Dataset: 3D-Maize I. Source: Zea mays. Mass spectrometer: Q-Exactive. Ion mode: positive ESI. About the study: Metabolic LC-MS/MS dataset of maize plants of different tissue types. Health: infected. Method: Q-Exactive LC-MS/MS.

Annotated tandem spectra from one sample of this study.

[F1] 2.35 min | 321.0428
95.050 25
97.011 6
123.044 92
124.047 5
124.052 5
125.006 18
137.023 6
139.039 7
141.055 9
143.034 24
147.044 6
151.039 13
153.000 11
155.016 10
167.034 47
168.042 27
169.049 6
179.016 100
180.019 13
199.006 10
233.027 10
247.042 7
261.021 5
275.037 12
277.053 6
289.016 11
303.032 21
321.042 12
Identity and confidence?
Likely formula C15H12O6S ([M+H]+, ion C15H13O6S+). Estimated probability 0.78.
Peak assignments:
95.050: C6H7O+
97.011: C5H5S+
123.044: C7H7O2+ loss of C8H6O4S
125.006: C6H5OS+ loss of C9H8O5
137.023: C7H5O3+ loss of C8H8O3S
139.039: C7H7O3+ loss of C8H6O3S
141.055: C7H9O3+ loss of C8H4O3S
143.034: C6H7O4+ loss of C9H6O2S
147.044: C9H7O2+ loss of C6H6O4S
151.039: C8H7O3+ loss of C7H6O3S
153.000: C7H5O2S+ loss of C8H8O4
155.016: C7H7O2S+ loss of C8H6O4
167.034: C8H7O4+ loss of C7H6O2S
168.042: C8H8O4+•
169.049: C8H9O4+ loss of C7H4O2S
179.016: C9H7O2S+ loss of C6H6O4
199.006: C8H7O4S+ loss of C7H6O2
233.027: C12H9O3S+ loss of C3H4O3
247.042: C13H11O3S+ loss of C2H2O3
261.021: C13H9O4S+ loss of C2H4O2
275.037: C14H11O4S+ loss of CH2O2
277.053: C14H13O4S+ loss of CO2
289.016: C14H9O5S+ loss of CH4O
303.032: C15H11O5S+ loss of H2O
321.042: precursor

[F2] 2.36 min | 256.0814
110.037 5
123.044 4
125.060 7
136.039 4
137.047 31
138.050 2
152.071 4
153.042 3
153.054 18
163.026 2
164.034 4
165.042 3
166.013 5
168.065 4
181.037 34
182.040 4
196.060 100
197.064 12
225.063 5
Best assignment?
Likely formula C11H13NO6 ([M+H]+, ion C11H14NO6+). Estimated probability 0.98.
Peak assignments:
123.044: C7H7O2+ loss of C4H7NO4
125.060: C7H9O2+ loss of C4H5NO4
137.047: C7H7NO2+•
152.071: C8H10NO2+ loss of C3H4O4
153.054: C8H9O3+ loss of C3H5NO3
164.034: C8H6NO3+ loss of C3H8O3
166.013: C7H4NO4+ loss of C4H10O2
168.065: C8H10NO3+ loss of C3H4O3
181.037: C8H7NO4+•
196.060: C9H10NO4+ loss of C2H4O2

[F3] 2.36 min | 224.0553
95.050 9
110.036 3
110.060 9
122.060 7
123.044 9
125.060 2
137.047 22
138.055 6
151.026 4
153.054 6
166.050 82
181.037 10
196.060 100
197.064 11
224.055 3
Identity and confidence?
Ion formula C10H10NO5+; adduct and structure open. Estimated probability 0.99.
Peak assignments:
95.050: C6H7O+ loss of C4H3NO4
110.060: C6H8NO+ loss of C4H2O4
122.060: C7H8NO+ loss of C3H2O4
123.044: C7H7O2+ loss of C3H3NO3
137.047: C7H7NO2+•
138.055: C7H8NO2+ loss of C3H2O3
153.054: C8H9O3+ loss of C2HNO2
166.050: C8H8NO3+ loss of C2H2O2
196.060: C9H10NO4+ loss of CO
224.055: precursor

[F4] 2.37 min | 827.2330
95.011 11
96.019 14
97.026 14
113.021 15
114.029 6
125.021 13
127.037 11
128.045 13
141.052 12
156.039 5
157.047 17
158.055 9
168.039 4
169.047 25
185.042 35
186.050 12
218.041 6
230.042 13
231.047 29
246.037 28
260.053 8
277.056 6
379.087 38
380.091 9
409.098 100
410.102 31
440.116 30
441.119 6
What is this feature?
No annotation.

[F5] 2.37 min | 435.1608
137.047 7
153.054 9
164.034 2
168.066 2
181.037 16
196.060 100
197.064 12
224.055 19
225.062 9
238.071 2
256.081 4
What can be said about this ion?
Likely formula C17H23NO11 ([M+NH4]+, ion C17H27N2O11+). Estimated probability 0.95.
Peak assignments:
153.054: C8H9O3+
181.037: C8H7NO4+•
196.060: C9H10NO4+
224.055: C10H10NO5+
256.081: C11H14NO6+ loss of C6H13NO5
Chance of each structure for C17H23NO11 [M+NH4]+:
0.48 HDM2BOA-glucoside, COc1ccc2c(c1OC)OC(OC1OC(CO)C(O)C(O)C1O)C(=O)N2OC
0.52 not listed

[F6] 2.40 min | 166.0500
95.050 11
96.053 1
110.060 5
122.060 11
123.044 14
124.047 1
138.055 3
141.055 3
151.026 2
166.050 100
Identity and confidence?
C8H7NO3, [M+H]+: Coixol or an isomer (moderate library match). COc1ccc2[nH]c(=O)oc2c1. Belongs to Organoheterocyclic compounds / Benzoxazoles. Possibly an in-source product of F3.
Peak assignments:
95.050: C6H7O+ loss of C2HNO2
110.060: C6H8NO+ loss of C2O2
122.060: C7H8NO+ loss of CO2
123.044: C7H7O2+ loss of HNCO
138.055: C7H8NO2+ loss of CO
151.026: C7H5NO3+•
166.050: precursor

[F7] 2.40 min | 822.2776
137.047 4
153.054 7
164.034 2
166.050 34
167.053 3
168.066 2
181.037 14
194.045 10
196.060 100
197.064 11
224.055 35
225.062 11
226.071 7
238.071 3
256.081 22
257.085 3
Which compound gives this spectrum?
Unassigned.

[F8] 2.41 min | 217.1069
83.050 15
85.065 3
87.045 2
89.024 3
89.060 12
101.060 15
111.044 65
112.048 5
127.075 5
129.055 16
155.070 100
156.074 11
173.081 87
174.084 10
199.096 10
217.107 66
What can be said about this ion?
Ion formula C10H17O5+; adduct and structure open. Estimated probability 0.99.
Peak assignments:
83.050: C5H7O+ loss of C5H10O4
89.060: C4H9O2+ loss of C6H8O3
101.060: C5H9O2+ loss of C5H8O3
111.044: C6H7O2+ loss of C4H10O3
127.075: C7H11O2+ loss of C3H6O3
129.055: C6H9O3+ loss of C4H8O2
155.070: C8H11O3+ loss of C2H6O2
173.081: C8H13O4+ loss of C2H4O
199.096: C10H15O4+ loss of H2O
217.107: precursor

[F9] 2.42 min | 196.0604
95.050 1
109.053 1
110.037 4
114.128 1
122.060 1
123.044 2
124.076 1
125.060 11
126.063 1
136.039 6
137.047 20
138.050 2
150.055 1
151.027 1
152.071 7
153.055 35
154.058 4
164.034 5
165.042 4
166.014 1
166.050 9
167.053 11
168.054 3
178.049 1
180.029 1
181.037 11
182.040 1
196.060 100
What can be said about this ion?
Likely formula C9H9NO4 ([M+H]+, ion C9H10NO4+). Estimated probability 0.97.
Peak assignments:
110.037: C6H6O2+•
123.044: C7H7O2+ loss of C2H3NO2
125.060: C7H9O2+ loss of C2HNO2
136.039: C7H6NO2+ loss of C2H4O2
137.047: C7H7NO2+•
152.071: C8H10NO2+ loss of CO2
153.055: C8H9O3+ loss of HNCO
164.034: C8H6NO3+ loss of CH4O
165.042: C8H7NO3+•
166.050: C8H8NO3+ loss of CH2O
178.049: C9H8NO3+ loss of H2O
181.037: C8H7NO4+•
196.060: precursor
Chance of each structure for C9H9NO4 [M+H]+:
0.05 5,6-dimethoxy-3H-1,3-benzoxazol-2-one, COc1cc2[nH]c(=O)oc2cc1OC
0.05 4,6-dimethoxy-3H-1,3-benzoxazol-2-one, COc1cc(OC)c2[nH]c(=O)oc2c1
0.04 2-Hydroxy-6,7-dimethoxybenzoxazole, COc1ccc2[nH]c(=O)oc2c1OC
0.86 not listed

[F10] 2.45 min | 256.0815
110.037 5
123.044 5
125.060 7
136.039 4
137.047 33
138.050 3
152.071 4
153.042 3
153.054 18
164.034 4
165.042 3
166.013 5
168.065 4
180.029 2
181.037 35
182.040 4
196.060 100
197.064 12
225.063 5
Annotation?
Likely formula C11H13NO6 ([M+H]+, ion C11H14NO6+). Estimated probability 0.98.
Peak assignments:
123.044: C7H7O2+ loss of C4H7NO4
125.060: C7H9O2+ loss of C4H5NO4
137.047: C7H7NO2+•
153.054: C8H9O3+ loss of C3H5NO3
164.034: C8H6NO3+ loss of C3H8O3
166.013: C7H4NO4+ loss of C4H10O2
168.065: C8H10NO3+ loss of C3H4O3
181.037: C8H7NO4+•
196.060: C9H10NO4+ loss of C2H4O2

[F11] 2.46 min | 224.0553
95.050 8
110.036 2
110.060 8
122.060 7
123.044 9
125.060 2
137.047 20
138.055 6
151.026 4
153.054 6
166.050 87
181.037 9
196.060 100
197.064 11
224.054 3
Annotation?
Ion formula C10H10NO5+; adduct and structure open. Estimated probability 0.99.
Peak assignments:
95.050: C6H7O+ loss of C4H3NO4
110.060: C6H8NO+ loss of C4H2O4
122.060: C7H8NO+ loss of C3H2O4
123.044: C7H7O2+ loss of C3H3NO3
137.047: C7H7NO2+•
138.055: C7H8NO2+ loss of C3H2O3
153.054: C8H9O3+ loss of C2HNO2
166.050: C8H8NO3+ loss of C2H2O2
196.060: C9H10NO4+ loss of CO
224.054: precursor

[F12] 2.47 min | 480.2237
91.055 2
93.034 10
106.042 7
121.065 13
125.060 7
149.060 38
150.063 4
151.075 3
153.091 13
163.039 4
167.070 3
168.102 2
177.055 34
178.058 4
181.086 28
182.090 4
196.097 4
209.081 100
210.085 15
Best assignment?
Likely formula C24H30O9 ([M+NH4]+, ion C24H34NO9+). Estimated probability 0.96.
Peak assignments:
93.034: C6H5O+
121.065: C8H9O+
125.060: C7H9O2+
149.060: C9H9O2+
153.091: C9H13O2+
177.055: C10H9O3+
181.086: C10H13O3+
209.081: C11H13O4+

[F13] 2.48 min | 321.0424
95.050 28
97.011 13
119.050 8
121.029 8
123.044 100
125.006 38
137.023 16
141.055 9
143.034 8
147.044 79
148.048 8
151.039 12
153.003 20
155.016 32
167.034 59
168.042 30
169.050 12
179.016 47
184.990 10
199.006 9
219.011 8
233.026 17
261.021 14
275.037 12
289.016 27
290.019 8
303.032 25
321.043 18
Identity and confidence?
Likely formula C15H12O6S ([M+H]+, ion C15H13O6S+). Estimated probability 0.77.
Peak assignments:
95.050: C6H7O+
97.011: C5H5S+
119.050: C8H7O+
121.029: C7H5O2+
123.044: C7H7O2+ loss of C8H6O4S
125.006: C6H5OS+ loss of C9H8O5
137.023: C7H5O3+ loss of C8H8O3S
141.055: C7H9O3+ loss of C8H4O3S
143.034: C6H7O4+ loss of C9H6O2S
147.044: C9H7O2+ loss of C6H6O4S
151.039: C8H7O3+ loss of C7H6O3S
155.016: C7H7O2S+ loss of C8H6O4
167.034: C8H7O4+ loss of C7H6O2S
168.042: C8H8O4+•
169.050: C8H9O4+ loss of C7H4O2S
179.016: C9H7O2S+ loss of C6H6O4
184.990: C7H5O4S+ loss of C8H8O2
199.006: C8H7O4S+ loss of C7H6O2
219.011: C11H7O3S+ loss of C4H6O3
233.026: C12H9O3S+ loss of C3H4O3
261.021: C13H9O4S+ loss of C2H4O2
275.037: C14H11O4S+ loss of CH2O2
289.016: C14H9O5S+ loss of CH4O
303.032: C15H11O5S+ loss of H2O
321.043: precursor

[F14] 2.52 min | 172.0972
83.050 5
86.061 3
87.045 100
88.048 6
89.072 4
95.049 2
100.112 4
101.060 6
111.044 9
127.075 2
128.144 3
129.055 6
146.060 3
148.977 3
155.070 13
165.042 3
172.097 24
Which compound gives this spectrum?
Ion formula C8H14NO3+; adduct and structure open. Estimated probability 0.99.
Peak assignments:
83.050: C5H7O+ loss of C3H7NO2
87.045: C4H7O2+ loss of C4H7NO
101.060: C5H9O2+ loss of C3H5NO
111.044: C6H7O2+ loss of C2H7NO
129.055: C6H9O3+ loss of C2H5N
155.070: C8H11O3+ loss of NH3
172.097: precursor

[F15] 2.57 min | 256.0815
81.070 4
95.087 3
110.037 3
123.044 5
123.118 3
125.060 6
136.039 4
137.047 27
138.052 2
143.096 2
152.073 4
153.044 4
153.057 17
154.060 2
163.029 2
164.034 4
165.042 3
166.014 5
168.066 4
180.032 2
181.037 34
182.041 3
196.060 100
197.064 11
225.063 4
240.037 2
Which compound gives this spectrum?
Likely formula C11H13NO6 ([M+H]+, ion C11H14NO6+). Estimated probability 0.98.
Peak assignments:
123.044: C7H7O2+ loss of C4H7NO4
125.060: C7H9O2+ loss of C4H5NO4
136.039: C7H6NO2+ loss of C4H8O4
137.047: C7H7NO2+•
166.014: C7H4NO4+ loss of C4H10O2
168.066: C8H10NO3+ loss of C3H4O3
181.037: C8H7NO4+•
196.060: C9H10NO4+ loss of C2H4O2

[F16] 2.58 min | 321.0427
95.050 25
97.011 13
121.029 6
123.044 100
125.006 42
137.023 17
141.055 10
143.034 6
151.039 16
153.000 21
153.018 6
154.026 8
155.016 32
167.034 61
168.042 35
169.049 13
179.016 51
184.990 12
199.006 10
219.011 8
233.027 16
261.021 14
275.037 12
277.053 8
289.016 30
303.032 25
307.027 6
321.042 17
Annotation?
Likely formula C15H12O6S ([M+H]+, ion C15H13O6S+). Estimated probability 0.78.
Peak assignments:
95.050: C6H7O+
97.011: C5H5S+
121.029: C7H5O2+
123.044: C7H7O2+ loss of C8H6O4S
125.006: C6H5OS+ loss of C9H8O5
137.023: C7H5O3+ loss of C8H8O3S
141.055: C7H9O3+ loss of C8H4O3S
143.034: C6H7O4+ loss of C9H6O2S
151.039: C8H7O3+ loss of C7H6O3S
153.000: C7H5O2S+ loss of C8H8O4
153.018: C7H5O4+ loss of C8H8O2S
155.016: C7H7O2S+ loss of C8H6O4
167.034: C8H7O4+ loss of C7H6O2S
168.042: C8H8O4+•
169.049: C8H9O4+ loss of C7H4O2S
179.016: C9H7O2S+ loss of C6H6O4
184.990: C7H5O4S+ loss of C8H8O2
199.006: C8H7O4S+ loss of C7H6O2
219.011: C11H7O3S+ loss of C4H6O3
233.027: C12H9O3S+ loss of C3H4O3
261.021: C13H9O4S+ loss of C2H4O2
275.037: C14H11O4S+ loss of CH2O2
277.053: C14H13O4S+ loss of CO2
289.016: C14H9O5S+ loss of CH4O
303.032: C15H11O5S+ loss of H2O
307.027: C14H11O6S+ loss of CH2
321.042: precursor

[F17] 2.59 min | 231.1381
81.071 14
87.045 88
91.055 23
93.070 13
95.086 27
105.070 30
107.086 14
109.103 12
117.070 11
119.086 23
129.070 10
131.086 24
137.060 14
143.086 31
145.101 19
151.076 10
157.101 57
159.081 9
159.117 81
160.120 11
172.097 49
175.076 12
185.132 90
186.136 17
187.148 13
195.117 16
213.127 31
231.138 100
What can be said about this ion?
Ion formula C15H19O2+; adduct and structure open. Estimated probability 1.00.
Peak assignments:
81.071: C6H9+ loss of C9H10O2
87.045: C4H7O2+ loss of C11H12
91.055: C7H7+ loss of C8H12O2
93.070: C7H9+ loss of C8H10O2
95.086: C7H11+ loss of C8H8O2
105.070: C8H9+ loss of C7H10O2
107.086: C8H11+ loss of C7H8O2
117.070: C9H9+ loss of C6H10O2
119.086: C9H11+ loss of C6H8O2
129.070: C10H9+ loss of C5H10O2
131.086: C10H11+ loss of C5H8O2
137.060: C8H9O2+ loss of C7H10
143.086: C11H11+ loss of C4H8O2
145.101: C11H13+ loss of C4H6O2
151.076: C9H11O2+ loss of C6H8
157.101: C12H13+ loss of C3H6O2
159.081: C11H11O+ loss of C4H8O
159.117: C12H15+ loss of C3H4O2
175.076: C11H11O2+ loss of C4H8
185.132: C14H17+ loss of CH2O2
187.148: C14H19+ loss of CO2
195.117: C15H15+ loss of 2 H2O
213.127: C15H17O+ loss of H2O
231.138: precursor

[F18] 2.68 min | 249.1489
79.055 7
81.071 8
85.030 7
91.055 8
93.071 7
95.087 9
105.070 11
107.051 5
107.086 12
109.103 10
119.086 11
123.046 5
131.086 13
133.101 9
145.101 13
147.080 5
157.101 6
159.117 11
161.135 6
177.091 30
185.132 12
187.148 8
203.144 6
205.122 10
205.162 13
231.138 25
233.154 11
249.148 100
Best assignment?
Ion formula C15H21O3+; adduct and structure open. Estimated probability 1.00.
Peak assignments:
79.055: C6H7+ loss of C9H14O3
81.071: C6H9+ loss of C9H12O3
91.055: C7H7+ loss of C8H14O3
105.070: C8H9+ loss of C7H12O3
107.086: C8H11+ loss of C7H10O3
119.086: C9H11+ loss of C6H10O3
131.086: C10H11+ loss of C5H10O3
133.101: C10H13+ loss of C5H8O3
145.101: C11H13+ loss of C4H8O3
147.080: C10H11O+ loss of C5H10O2
157.101: C12H13+ loss of C3H8O3
159.117: C12H15+ loss of C3H6O3
177.091: C11H13O2+ loss of C4H8O
185.132: C14H17+ loss of CH2O2 + H2O
187.148: C14H19+ loss of CH2O3
203.144: C14H19O+ loss of CH2O2
205.122: C13H17O2+ loss of C2H4O
231.138: C15H19O2+ loss of H2O
249.148: precursor

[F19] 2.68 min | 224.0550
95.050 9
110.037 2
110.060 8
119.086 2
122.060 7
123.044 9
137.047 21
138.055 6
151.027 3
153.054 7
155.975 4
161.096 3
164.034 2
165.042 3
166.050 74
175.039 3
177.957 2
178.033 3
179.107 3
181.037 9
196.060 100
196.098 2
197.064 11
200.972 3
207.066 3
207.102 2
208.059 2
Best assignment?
Ion formula C10H10NO5+; adduct and structure open. Estimated probability 0.99.
Peak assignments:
95.050: C6H7O+ loss of C4H3NO4
110.060: C6H8NO+ loss of C4H2O4
122.060: C7H8NO+ loss of C3H2O4
123.044: C7H7O2+ loss of C3H3NO3
137.047: C7H7NO2+•
138.055: C7H8NO2+ loss of C3H2O3
153.054: C8H9O3+ loss of C2HNO2
166.050: C8H8NO3+ loss of C2H2O2
196.060: C9H10NO4+ loss of CO
Chance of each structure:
0.07 6,7-dimethoxy-4H-1,4-benzoxazine-2,3-dione, COc1cc2[nH]c(=O)c(=O)oc2cc1OC as [M+H]+
0.06 2,4-Dihydroxy-7,8-dimethoxy-2H-1,4-benzoxazin-3(4H)-one, COc1ccc2c(c1OC)OC(O)C(=O)N2O as [M+H-H2O]+
0.87 not listed

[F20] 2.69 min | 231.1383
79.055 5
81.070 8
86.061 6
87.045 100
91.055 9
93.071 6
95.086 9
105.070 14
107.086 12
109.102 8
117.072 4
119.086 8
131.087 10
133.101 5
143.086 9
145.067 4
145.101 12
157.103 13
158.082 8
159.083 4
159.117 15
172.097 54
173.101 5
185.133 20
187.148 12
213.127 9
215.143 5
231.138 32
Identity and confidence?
Ion formula C15H19O2+; adduct and structure open. Estimated probability 1.00.
Peak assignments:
79.055: C6H7+ loss of C9H12O2
81.070: C6H9+ loss of C9H10O2
87.045: C4H7O2+ loss of C11H12
91.055: C7H7+ loss of C8H12O2
95.086: C7H11+ loss of C8H8O2
105.070: C8H9+ loss of C7H10O2
107.086: C8H11+ loss of C7H8O2
109.102: C8H13+ loss of C7H6O2
119.086: C9H11+ loss of C6H8O2
133.101: C10H13+ loss of C5H6O2
143.086: C11H11+ loss of C4H8O2
145.101: C11H13+ loss of C4H6O2
159.117: C12H15+ loss of C3H4O2
185.133: C14H17+ loss of CH2O2
187.148: C14H19+ loss of CO2
213.127: C15H17O+ loss of H2O
231.138: precursor
Chance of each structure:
0.08 Dehydrocostus lactone, C=C1C(=O)OC2C1CCC(=C)C1CCC(=C)C12 as [M+H]+
0.04 Atractylenolide III, C=C1CCCC2(C)CC3(O)OC(=O)C(C)=C3CC12 as [M+H-H2O]+
0.03 C=C1C(=O)OC2C1CCC1(C)C3CC3C(=C)C21 as [M+H]+
0.85 not listed

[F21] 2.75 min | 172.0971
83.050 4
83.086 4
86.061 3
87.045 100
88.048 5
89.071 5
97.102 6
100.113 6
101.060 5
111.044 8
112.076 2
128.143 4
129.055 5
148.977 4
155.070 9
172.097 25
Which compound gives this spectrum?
Ion formula C8H14NO3+; adduct and structure open. Estimated probability 0.99.
Peak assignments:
83.086: C6H11+ loss of C2H3NO3
87.045: C4H7O2+ loss of C4H7NO
97.102: C7H13+ loss of CHNO3
100.113: C6H14N+ loss of C2O3
101.060: C5H9O2+ loss of C3H5NO
111.044: C6H7O2+ loss of C2H7NO
129.055: C6H9O3+ loss of C2H5N
155.070: C8H11O3+ loss of NH3
172.097: precursor

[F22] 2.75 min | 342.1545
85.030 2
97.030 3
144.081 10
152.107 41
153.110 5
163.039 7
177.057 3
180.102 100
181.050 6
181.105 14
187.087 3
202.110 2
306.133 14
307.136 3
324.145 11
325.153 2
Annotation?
Likely formula C16H23NO7 ([M+H]+, ion C16H24NO7+). Estimated probability 0.96.
Peak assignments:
144.081: C10H10N+ loss of C6H14O7
152.107: C9H14NO+ loss of C7H10O6
163.039: C9H7O3+ loss of C7H17NO4
180.102: C10H14NO2+ loss of C6H10O5
181.050: C9H9O4+ loss of C7H15NO3
306.133: C16H20NO5+ loss of 2 H2O
324.145: C16H22NO6+ loss of H2O
